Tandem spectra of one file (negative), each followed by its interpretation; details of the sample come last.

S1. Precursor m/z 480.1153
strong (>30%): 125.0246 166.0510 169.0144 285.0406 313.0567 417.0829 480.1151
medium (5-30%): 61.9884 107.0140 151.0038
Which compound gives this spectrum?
C21H22NO12-; most likely C21H23NO12 as [M-H]-. No structure assigned. Estimated probability 0.97. CE 27.5.
Annotated peaks: 125.0246 C6H5O3-; 166.0510 C8H8NO3-; 169.0144 C7H5O5-; 285.0406 C15H9O6-; 313.0567 C13H13O9-; 417.0829 C20H17O10- loss of CH5NO2; 480.1151 precursor

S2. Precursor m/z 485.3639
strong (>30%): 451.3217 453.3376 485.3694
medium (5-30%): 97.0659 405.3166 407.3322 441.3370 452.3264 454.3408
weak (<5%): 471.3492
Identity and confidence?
C31H49O4-; most likely C31H50O4 as [M-H]-. No structure assigned. Likely class: Prenol lipids. Estimated probability 0.99. CE 27.5.
Annotated peaks: 97.0659 C6H9O-; 405.3166 C29H41O- loss of C2H8O3; 407.3322 C29H43O- loss of C2H6O3; 441.3370 C29H45O3- loss of C2H4O; 451.3217 C30H43O3- loss of CH6O; 453.3376 C30H45O3- loss of CH4O; 471.3492 C30H47O4- loss of CH2; 485.3694 precursor

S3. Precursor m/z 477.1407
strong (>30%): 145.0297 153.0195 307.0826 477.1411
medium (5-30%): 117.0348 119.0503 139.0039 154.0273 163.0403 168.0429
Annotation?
C23H25O11-; most likely C23H26O11 as [M-H]-. No structure assigned. Estimated probability 0.98. CE 27.5.
Annotated peaks: 117.0348 C8H5O-; 119.0503 C8H7O-; 145.0297 C9H5O2-; 153.0195 C7H5O4-; 154.0273 C7H6O4-•; 163.0403 C9H7O3-; 168.0429 C8H8O4-•; 307.0826 C15H15O7-; 477.1411 precursor

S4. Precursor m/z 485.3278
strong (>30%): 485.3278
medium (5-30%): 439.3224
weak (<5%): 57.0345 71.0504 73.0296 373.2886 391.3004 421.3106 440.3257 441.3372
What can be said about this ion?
Composition C30H45O5-; not identified further. Estimated probability 1.00. CE 27.5.
Annotated peaks: 57.0345 C3H5O-; 71.0504 C4H7O-; 73.0296 C3H5O2-; 391.3004 C28H39O- loss of C2H6O4; 439.3224 C29H43O3- loss of CH2O2; 441.3372 C29H45O3- loss of CO2; 485.3278 precursor

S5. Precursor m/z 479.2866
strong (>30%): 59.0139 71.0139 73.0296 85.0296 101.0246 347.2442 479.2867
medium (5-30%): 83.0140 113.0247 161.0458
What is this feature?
C23H43O10-; most likely C23H44O10 as [M-H]-. No structure assigned. Estimated probability 0.99. CE 27.5.
Annotated peaks: 59.0139 C2H3O2-; 71.0139 C3H3O2-; 73.0296 C3H5O2-; 83.0140 C4H3O2-; 85.0296 C4H5O2-; 101.0246 C4H5O3-; 113.0247 C5H5O3-; 161.0458 C6H9O5-; 347.2442 C18H35O6-; 479.2867 precursor

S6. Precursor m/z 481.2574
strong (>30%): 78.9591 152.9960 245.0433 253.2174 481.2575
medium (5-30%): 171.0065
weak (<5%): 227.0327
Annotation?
Lipid: LPG 16:1 (C22H43O9P, [M-H]-). CE 27.5.
Annotated peaks: 78.9591 O3P-; 152.9960 C3H6O5P-; 171.0065 C3H8O6P-; 245.0433 C6H14O8P-; 253.2174 C16H29O2-; 481.2575 precursor

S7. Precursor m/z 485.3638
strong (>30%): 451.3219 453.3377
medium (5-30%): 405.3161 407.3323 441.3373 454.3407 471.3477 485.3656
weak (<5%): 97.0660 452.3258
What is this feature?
C31H49O4-; most likely C31H50O4 as [M-H]-. No structure assigned. Estimated probability 0.99. CE 27.5.
Annotated peaks: 97.0660 C6H9O-; 405.3161 C29H41O- loss of C2H8O3; 407.3323 C29H43O- loss of C2H6O3; 441.3373 C29H45O3- loss of C2H4O; 451.3219 C30H43O3- loss of CH6O; 453.3377 C30H45O3- loss of CH4O; 471.3477 C30H47O4- loss of CH2; 485.3656 precursor

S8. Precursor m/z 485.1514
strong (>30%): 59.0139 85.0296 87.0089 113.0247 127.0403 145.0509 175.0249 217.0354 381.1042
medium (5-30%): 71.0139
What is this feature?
Composition C18H29O15-; not identified further. Estimated probability 1.00. CE 27.5.
Annotated peaks: 59.0139 C2H3O2-; 71.0139 C3H3O2-; 85.0296 C4H5O2-; 87.0089 C3H3O3-; 113.0247 C5H5O3-; 127.0403 C6H7O3-; 145.0509 C6H9O4-; 175.0249 C6H7O6-; 217.0354 C8H9O7-; 381.1042 C14H21O12-

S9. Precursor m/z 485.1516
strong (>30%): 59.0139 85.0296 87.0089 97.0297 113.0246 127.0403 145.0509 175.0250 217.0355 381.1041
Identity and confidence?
Composition C18H29O15-; not identified further. Estimated probability 1.00. CE 27.5.
Annotated peaks: 59.0139 C2H3O2-; 85.0296 C4H5O2-; 87.0089 C3H3O3-; 97.0297 C5H5O2-; 113.0246 C5H5O3-; 127.0403 C6H7O3-; 145.0509 C6H9O4-; 175.0250 C6H7O6-; 217.0355 C8H9O7-; 381.1041 C14H21O12-

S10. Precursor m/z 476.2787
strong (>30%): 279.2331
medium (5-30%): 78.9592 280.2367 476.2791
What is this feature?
lysophosphatidylethanolamine; LPE 18:2; C23H44NO7P; [M-H]-. Double-bond position and branching are not determined. CE 27.5.
Annotated peaks: 78.9592 O3P-; 279.2331 C18H31O2-; 476.2791 precursor

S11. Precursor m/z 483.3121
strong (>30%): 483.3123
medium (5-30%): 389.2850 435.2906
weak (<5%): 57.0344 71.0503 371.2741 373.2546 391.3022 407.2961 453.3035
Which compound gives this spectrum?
Composition C30H43O5-; not identified further. Estimated probability 0.99. CE 27.5.
Annotated peaks: 57.0344 C3H5O-; 71.0503 C4H7O-; 371.2741 C28H35-; 373.2546 C27H33O-; 389.2850 C28H37O- loss of C2H6O4; 391.3022 C28H39O- loss of C2H4O4; 407.2961 C28H39O2- loss of C2H4O3; 435.2906 C29H39O3- loss of CH4O2; 483.3123 precursor

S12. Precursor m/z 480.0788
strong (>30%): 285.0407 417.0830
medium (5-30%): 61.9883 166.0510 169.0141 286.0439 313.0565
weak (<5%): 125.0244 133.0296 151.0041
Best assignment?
No annotation. CE 27.5.

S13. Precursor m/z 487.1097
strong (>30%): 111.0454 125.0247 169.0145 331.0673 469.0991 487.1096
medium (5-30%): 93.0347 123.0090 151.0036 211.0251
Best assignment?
C20H23O14-; most likely C20H24O14 as [M-H]-. No structure assigned. Estimated probability 0.99. CE 27.5.
Annotated peaks: 93.0347 C6H5O-; 111.0454 C6H7O2-; 125.0247 C6H5O3-; 169.0145 C7H5O5-; 211.0251 C9H7O6-; 331.0673 C13H15O10-; 469.0991 C20H21O13- loss of H2O; 487.1096 precursor

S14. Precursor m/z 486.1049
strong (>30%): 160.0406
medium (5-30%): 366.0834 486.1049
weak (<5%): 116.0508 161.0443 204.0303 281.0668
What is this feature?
C23H20NO11- fits the precursor and fragments; [M-H]- of C23H21NO11. Structure not assigned. CE 27.5.
Annotated peaks: 160.0406 C9H6NO2-; 366.0834 C16H16NO9-; 486.1049 precursor

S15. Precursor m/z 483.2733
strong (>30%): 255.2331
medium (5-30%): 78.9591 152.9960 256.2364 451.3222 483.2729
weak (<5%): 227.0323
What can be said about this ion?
Level 3: LPG 16:0 | C22H45O9P | [M-H]-. CE 27.5.
Annotated peaks: 78.9591 O3P-; 152.9960 C3H6O5P-; 255.2331 C16H31O2-; 483.2729 precursor

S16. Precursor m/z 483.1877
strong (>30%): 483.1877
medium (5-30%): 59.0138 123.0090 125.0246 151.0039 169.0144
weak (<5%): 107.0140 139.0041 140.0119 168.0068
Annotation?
C23H31O11-; most likely C23H32O11 as [M-H]-. No structure assigned. Estimated probability 1.00. CE 27.5.
Ranked candidates for C23H32O11 [M-H]-: CC(C)(O)C1CC=C(COC2OC(COC(=O)c3cc(O)c(O)c(O)c3)C(O)C(O)C2O)CC1: 10%; CC1(C)OC2(C)CCC1CC2OC1OC(COC(=O)c2cc(O)c(O)c(O)c2)C(O)C(O)C1O: 6%; not listed: 84%
Annotated peaks: 59.0138 C2H3O2-; 125.0246 C6H5O3-; 140.0119 C6H4O4-•; 168.0068 C7H4O5-•; 169.0144 C7H5O5-; 483.1877 precursor

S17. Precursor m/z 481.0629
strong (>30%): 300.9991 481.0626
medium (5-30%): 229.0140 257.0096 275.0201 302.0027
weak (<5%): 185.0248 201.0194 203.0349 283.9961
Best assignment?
C20H17O14-; most likely C20H18O14 as [M-H]-. No structure assigned. Estimated probability 1.00. CE 27.5.
Annotated peaks: 275.0201 C13H7O7-; 481.0626 precursor

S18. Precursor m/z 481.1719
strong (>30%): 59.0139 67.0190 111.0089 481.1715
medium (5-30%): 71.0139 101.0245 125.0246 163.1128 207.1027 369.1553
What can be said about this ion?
Composition C23H29O11-; not identified further. Estimated probability 0.91. CE 27.5.
Annotated peaks: 59.0139 C2H3O2-; 67.0190 C4H3O-; 71.0139 C3H3O2-; 101.0245 C4H5O3-; 111.0089 C5H3O3-; 125.0246 C6H5O3-; 163.1128 C11H15O-; 207.1027 C12H15O3-; 369.1553 C18H25O8-; 481.1715 precursor

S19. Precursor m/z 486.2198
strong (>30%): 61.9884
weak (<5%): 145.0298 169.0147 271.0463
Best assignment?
No annotation. CE 27.5.

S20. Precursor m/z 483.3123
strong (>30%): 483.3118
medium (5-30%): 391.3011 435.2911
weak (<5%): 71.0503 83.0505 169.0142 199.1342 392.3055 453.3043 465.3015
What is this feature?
Composition C30H43O5-; not identified further. Estimated probability 1.00. CE 27.5.
Annotated peaks: 71.0503 C4H7O-; 83.0505 C5H7O-; 169.0142 C7H5O5-; 199.1342 C11H19O3-; 391.3011 C28H39O- loss of C2H4O4; 435.2911 C29H39O3- loss of CH4O2; 465.3015 C30H41O4- loss of H2O; 483.3118 precursor

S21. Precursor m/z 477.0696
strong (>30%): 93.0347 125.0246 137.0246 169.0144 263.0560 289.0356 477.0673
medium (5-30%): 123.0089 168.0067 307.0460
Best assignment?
Putatively 3,5-Di-O-galloylshikimic acid (C21H18O13, [M-H]-): O=C(OC1CC(C(=O)O)=CC(OC(=O)c2cc(O)c(O)c(O)c2)C1O)c1cc(O)c(O)c(O)c1. CE 27.5.
Annotated peaks: 93.0347 C6H5O-; 125.0246 C6H5O3-; 137.0246 C7H5O3-; 168.0067 C7H4O5-•; 169.0144 C7H5O5- gallate; 263.0560 C13H11O6-; 289.0356 C14H9O7-; 307.0460 C14H11O8-; 477.0673 precursor

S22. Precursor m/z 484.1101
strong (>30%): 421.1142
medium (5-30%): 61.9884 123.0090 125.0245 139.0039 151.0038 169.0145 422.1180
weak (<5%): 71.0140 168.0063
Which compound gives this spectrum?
Best formula C20H23NO13 as [M-H]-; not identified further. CE 27.5.
Annotated peaks: 71.0140 C3H3O2-; 125.0245 C6H5O3-; 169.0145 C7H5O5-

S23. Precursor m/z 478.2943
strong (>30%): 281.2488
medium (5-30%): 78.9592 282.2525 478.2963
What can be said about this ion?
lysophosphatidylethanolamine; LPE 18:1; C23H46NO7P; [M-H]-. CE 27.5.
Annotated peaks: 78.9592 O3P-; 281.2488 C18H33O2-; 478.2963 precursor

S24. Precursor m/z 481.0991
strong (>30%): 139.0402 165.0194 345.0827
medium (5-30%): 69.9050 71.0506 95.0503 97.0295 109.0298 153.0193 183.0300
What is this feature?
C21H21O13-; most likely C21H22O13 as [M-H]-. No structure assigned. Estimated probability 1.00. CE 27.5.
Annotated peaks: 71.0506 C4H7O-; 95.0503 C6H7O-; 97.0295 C5H5O2-; 109.0298 C6H5O2-; 139.0402 C7H7O3-; 153.0193 C7H5O4-; 165.0194 C8H5O4-; 183.0300 C8H7O5-; 345.0827 C14H17O10-

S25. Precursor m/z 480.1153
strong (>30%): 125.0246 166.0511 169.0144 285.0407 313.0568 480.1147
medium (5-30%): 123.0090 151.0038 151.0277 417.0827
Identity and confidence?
Composition C21H22NO12-; not identified further. Estimated probability 0.99. CE 27.5.
Annotated peaks: 125.0246 C6H5O3-; 166.0511 C8H8NO3-; 169.0144 C7H5O5-; 285.0407 C15H9O6-; 313.0568 C13H13O9-; 417.0827 C20H17O10- loss of CH5NO2; 480.1147 precursor

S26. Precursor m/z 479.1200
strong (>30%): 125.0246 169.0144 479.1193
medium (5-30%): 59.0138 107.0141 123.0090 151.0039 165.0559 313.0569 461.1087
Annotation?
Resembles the [M-H]- spectrum of [(2S,3R,4S,5S,6R)-3,4,5-trihydroxy-6-[[(E)-3-phenylprop-2-enoyl]oxymethyl]oxan-2-yl] 3,4,5-trihydroxybenzoate (O=C(C=Cc1ccccc1)OCC1OC(OC(=O)c2cc(O)c(O)c(O)c2)C(O)C(O)C1O, m/z 461.1089); the precursor differs by +H2O. That gives C22H23O12-. The scaffold is a hypothesis. CE 27.5.
Annotated peaks: 59.0138 C2H3O2-; 125.0246 C6H5O3-; 165.0559 C9H9O3-; 169.0144 C7H5O5-; 313.0569 C13H13O9-; 461.1087 C22H21O11- loss of H2O; 479.1193 precursor

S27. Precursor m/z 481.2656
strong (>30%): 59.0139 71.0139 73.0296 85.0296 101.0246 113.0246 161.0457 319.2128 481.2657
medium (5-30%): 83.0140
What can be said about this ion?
Composition C22H41O11-; not identified further. Estimated probability 1.00. CE 27.5.
Annotated peaks: 59.0139 C2H3O2-; 71.0139 C3H3O2-; 73.0296 C3H5O2-; 83.0140 C4H3O2-; 85.0296 C4H5O2-; 101.0246 C4H5O3-; 113.0246 C5H5O3-; 161.0457 C6H9O5-; 319.2128 C16H31O6-; 481.2657 precursor

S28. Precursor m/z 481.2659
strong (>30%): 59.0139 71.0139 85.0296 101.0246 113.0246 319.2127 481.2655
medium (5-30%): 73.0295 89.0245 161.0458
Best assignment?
Composition C22H41O11-; not identified further. Estimated probability 1.00. CE 27.5.
Annotated peaks: 59.0139 C2H3O2-; 71.0139 C3H3O2-; 73.0295 C3H5O2-; 85.0296 C4H5O2-; 89.0245 C3H5O3-; 101.0246 C4H5O3-; 113.0246 C5H5O3-; 161.0458 C6H9O5-; 319.2127 C16H31O6-; 481.2655 precursor

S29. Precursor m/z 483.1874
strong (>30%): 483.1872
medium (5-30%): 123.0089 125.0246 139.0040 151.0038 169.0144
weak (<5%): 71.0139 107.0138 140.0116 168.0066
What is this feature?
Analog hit: Eucalmaidin B | CC(C)(O)C1CC=C(C(=O)OCC2OC(Oc3c(O)cc(C(=O)O)cc3O)C(O)C(O)C2O)CC1 | [M-H]- | delta -13.9793 | +H2 -O. That gives C23H32O11 ([M-H]-). Probably a carbonyl reduced to CH2; the site is not known. The formula is firmer than the structure. CE 27.5.
Annotated peaks: 71.0139 C3H3O2-; 125.0246 C6H5O3-; 140.0116 C6H4O4-•; 168.0066 C7H4O5-•; 169.0144 C7H5O5-; 483.1872 precursor

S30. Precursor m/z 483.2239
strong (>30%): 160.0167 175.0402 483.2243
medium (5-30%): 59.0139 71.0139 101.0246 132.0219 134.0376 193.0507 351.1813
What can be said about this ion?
C24H35O10-; most likely C24H36O10 as [M-H]-. No structure assigned. Estimated probability 0.81. CE 27.5.
Annotated peaks: 59.0139 C2H3O2-; 71.0139 C3H3O2-; 101.0246 C4H5O3-; 134.0376 C8H6O2-•; 175.0402 C10H7O3-; 193.0507 C10H9O4-; 351.1813 C19H27O6-; 483.2243 precursor

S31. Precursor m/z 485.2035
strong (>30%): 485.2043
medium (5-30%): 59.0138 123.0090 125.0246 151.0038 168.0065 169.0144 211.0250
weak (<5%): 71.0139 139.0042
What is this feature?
C23H33O11-; most likely C23H34O11 as [M-H]-. No structure assigned. Estimated probability 0.97. CE 27.5.
Annotated peaks: 59.0138 C2H3O2-; 71.0139 C3H3O2-; 125.0246 C6H5O3-; 168.0065 C7H4O5-•; 169.0144 C7H5O5-; 211.0250 C9H7O6-; 485.2043 precursor

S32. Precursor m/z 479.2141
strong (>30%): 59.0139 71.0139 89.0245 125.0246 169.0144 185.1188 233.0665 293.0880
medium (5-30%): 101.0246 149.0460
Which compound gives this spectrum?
Composition C21H35O12-; not identified further. Estimated probability 1.00. CE 27.5.
Annotated peaks: 59.0139 C2H3O2-; 71.0139 C3H3O2-; 89.0245 C3H5O3-; 101.0246 C4H5O3-; 125.0246 C6H5O3-; 149.0460 C5H9O5-; 169.0144 C7H5O5-; 185.1188 C10H17O3-; 233.0665 C9H13O7-; 293.0880 C11H17O9-

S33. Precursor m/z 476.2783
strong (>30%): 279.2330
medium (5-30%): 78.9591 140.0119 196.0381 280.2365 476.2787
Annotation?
Level 3: LPE 18:2 | C23H44NO7P | [M-H]-. CE 27.5.
Annotated peaks: 78.9591 O3P-; 140.0119 C2H7NO4P-; 196.0381 C5H11NO5P-; 279.2330 C18H31O2-; 476.2787 precursor

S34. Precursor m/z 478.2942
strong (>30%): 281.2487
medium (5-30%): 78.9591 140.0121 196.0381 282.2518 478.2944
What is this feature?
[M-H]- of LPE 18:1, C23H46NO7P (rule-based lipid annotation). CE 27.5.
Annotated peaks: 78.9591 O3P-; 140.0121 C2H7NO4P-; 196.0381 C5H11NO5P-; 281.2487 C18H33O2-; 478.2944 precursor

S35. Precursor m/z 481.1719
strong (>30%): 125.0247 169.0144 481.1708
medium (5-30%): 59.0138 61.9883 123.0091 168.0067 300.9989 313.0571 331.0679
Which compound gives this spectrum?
C23H29O11-; most likely C23H30O11 as [M-H]-. No structure assigned. Estimated probability 0.99. CE 27.5.
Annotated peaks: 59.0138 C2H3O2-; 125.0247 C6H5O3-; 169.0144 C7H5O5-; 313.0571 C13H13O9-; 331.0679 C13H15O10-; 481.1708 precursor

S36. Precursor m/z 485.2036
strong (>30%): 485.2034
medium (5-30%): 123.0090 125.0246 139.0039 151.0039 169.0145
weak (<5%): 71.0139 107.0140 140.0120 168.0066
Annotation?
C23H33O11-; most likely C23H34O11 as [M-H]-. No structure assigned. Estimated probability 0.96. CE 27.5.
Annotated peaks: 71.0139 C3H3O2-; 125.0246 C6H5O3-; 140.0120 C6H4O4-•; 168.0066 C7H4O5-•; 169.0145 C7H5O5-; 485.2034 precursor

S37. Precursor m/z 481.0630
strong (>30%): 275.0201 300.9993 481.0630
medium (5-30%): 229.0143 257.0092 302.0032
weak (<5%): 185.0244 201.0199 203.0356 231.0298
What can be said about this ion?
C20H17O14-; most likely C20H18O14 as [M-H]-. No structure assigned. Likely class: Tannins. Estimated probability 1.00. CE 27.5.
Annotated peaks: 275.0201 C13H7O7-; 481.0630 precursor

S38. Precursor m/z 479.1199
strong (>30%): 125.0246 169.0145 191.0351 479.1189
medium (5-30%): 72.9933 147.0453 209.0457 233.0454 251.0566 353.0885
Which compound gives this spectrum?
C22H23O12-; most likely C22H24O12 as [M-H]-. No structure assigned. Estimated probability 0.99. CE 27.5.
Annotated peaks: 72.9933 C2HO3-; 125.0246 C6H5O3-; 147.0453 C9H7O2-; 169.0145 C7H5O5-; 191.0351 C10H7O4-; 209.0457 C10H9O5-; 233.0454 C12H9O5-; 251.0566 C12H11O6-; 353.0885 C16H17O9-; 479.1189 precursor

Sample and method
Species named by the depositors: Punica granatum
Acquired on: Q Exactive
Dataset: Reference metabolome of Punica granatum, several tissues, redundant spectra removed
